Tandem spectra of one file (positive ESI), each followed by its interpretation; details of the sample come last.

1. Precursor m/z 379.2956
361.285(100) = C22H37N2O2+ loss of H2O,72.081(63) = C4H10N+,344.258(43) = C22H34NO2+ loss of H2O + NH3,362.288(29),379.296(27) = C22H39N2O3+ precursor,81.070(16) = C6H9+,245.190(15) = C17H25O+,67.055(14) = C5H7+,147.081(14) = C10H11O+,175.076(13) = C11H11O2+,273.184(13),345.262(12),163.075(12) = C10H11O2+,290.211(11) = C18H28NO2+ loss of C4H11NO,151.076(9) = C9H11O2+,227.179(8),255.174(7),109.101(7) = C8H13+,123.117(7) = C9H15+,69.070(7) = C5H9+,175.112(6) = C12H15O+,203.107(5) = C13H15O2+.
Result: Ion C22H39N2O3+, likely [M+H]+ of C22H38N2O3; structure open. Confidence 0.89. Retention time: 4.0 min.

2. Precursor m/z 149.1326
149.133(100) = C11H17+ precursor,93.070(81) = C7H9+ loss of C4H8,107.086(64) = C8H11+ loss of C3H6,121.101(36),81.070(33) = C6H9+ loss of C5H8,121.065(19),79.054(17) = C6H7+ loss of C5H10,69.070(14) = C5H9+ loss of C6H8,67.055(9) = C5H7+ loss of C6H10,91.054(9) = C7H7+ loss of C4H10,94.073(6),108.090(6),95.086(6) = C7H11+ loss of C4H6,56.050(5),67.935(5),104.053(4),126.974(4),55.055(4) = C4H7+ loss of C7H10,144.985(4),122.021(4),122.106(3),95.050(3).
Result: Composition C11H17+; not identified further. Confidence 1.00. Retention time: 3.9 min.

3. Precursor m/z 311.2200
311.224(100) = C18H31O4+ precursor,133.101(33) = C10H13+,119.086(33) = C9H11+,171.117(31) = C13H15+,81.070(26) = C6H9+,95.086(24) = C7H11+,157.101(21),159.117(20) = C12H15+,121.101(18),275.200(18) = C18H27O2+ loss of 2 H2O,145.101(17) = C11H13+,107.086(15) = C8H11+,93.070(15) = C7H9+,109.101(14) = C8H13+,173.133(13),293.212(13) = C18H29O3+ loss of H2O,69.071(12) = C5H9+,83.086(12) = C6H11+,67.055(12) = C5H7+,125.096(11) = C8H13O+,199.149(11),185.133(10).
Result: Tentative: FA 18:2;O3 (C18H32O5, [M+H-H2O]+). The places of the oxygens and of any double bond are not determined. Retention time: 4.0 min.

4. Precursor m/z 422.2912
369.242(100) = C24H33O3+ loss of 2 H2O + NH3,387.253(97) = C24H35O4+ loss of H2O + NH3,110.060(88),351.232(76) = C24H31O2+ loss of H9NO3,323.236(34) = C23H31O+ loss of CH9NO4,388.256(27),370.245(25),405.266(22) = C24H37O5+ loss of NH3,352.235(21),333.221(21) = C24H29O+ loss of H11NO4,95.085(19) = C7H11+,209.133(18) = C16H17+,107.086(15) = C8H11+,353.254(14) = C20H35NO4+•,119.086(14) = C9H11+,145.101(14) = C11H13+,229.159(14) = C16H21O+,81.070(14) = C6H9+,93.070(13) = C7H9+,125.096(13) = C8H13O+,341.248(13) = C23H33O2+ loss of CH7NO3,227.143(12) = C16H19O+.
Result: Composition C24H40NO5+; not identified further. Confidence 1.00. Retention time: 3.9 min.

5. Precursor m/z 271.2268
69.070(100) = C5H9+,97.101(97) = C7H13+,95.086(87) = C7H11+,83.086(78) = C6H11+,81.070(77) = C6H9+,121.101(62),135.117(62) = C10H15+,217.195(56) = C16H25+ loss of 3 H2O,109.101(44) = C8H13+,55.055(41) = C4H7+,235.205(41) = C16H27O+ loss of 2 H2O,133.101(41) = C10H13+,111.117(39) = C8H15+,147.117(38) = C11H15+,67.055(33) = C5H7+,161.132(33),93.070(30) = C7H9+,107.086(30) = C8H11+,119.086(27) = C9H11+,123.118(25),253.216(23) = C16H29O2+ loss of H2O,57.070(21) = C4H9+.
Result: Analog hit: 16-hydroxypalmitic acid | O=C(O)CCCCCCCCCCCCCCCO | [M+H]+ | delta -2.0157 | -H2. (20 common, 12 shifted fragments) Formula C16H30O3, [M+H]+. Probably two fewer hydrogens (one more ring or double bond); the site is not known. The scaffold is a hypothesis. Retention time: 4.0 min.

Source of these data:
Sample origin: Mus musculus
Instrument: Q Exactive
Study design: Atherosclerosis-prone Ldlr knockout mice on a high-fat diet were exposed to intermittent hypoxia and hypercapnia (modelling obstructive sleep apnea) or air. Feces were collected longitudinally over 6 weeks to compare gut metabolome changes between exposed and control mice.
Material: feces
Health: obstructive sleep apnea model
Time: age 10 weeks
Treatment: intermittent hypoxia and hypercapnia
Genotype: Ldlr knockout
Method: RPLC positive mode Q Exactive
Medium: high-fat diet
Data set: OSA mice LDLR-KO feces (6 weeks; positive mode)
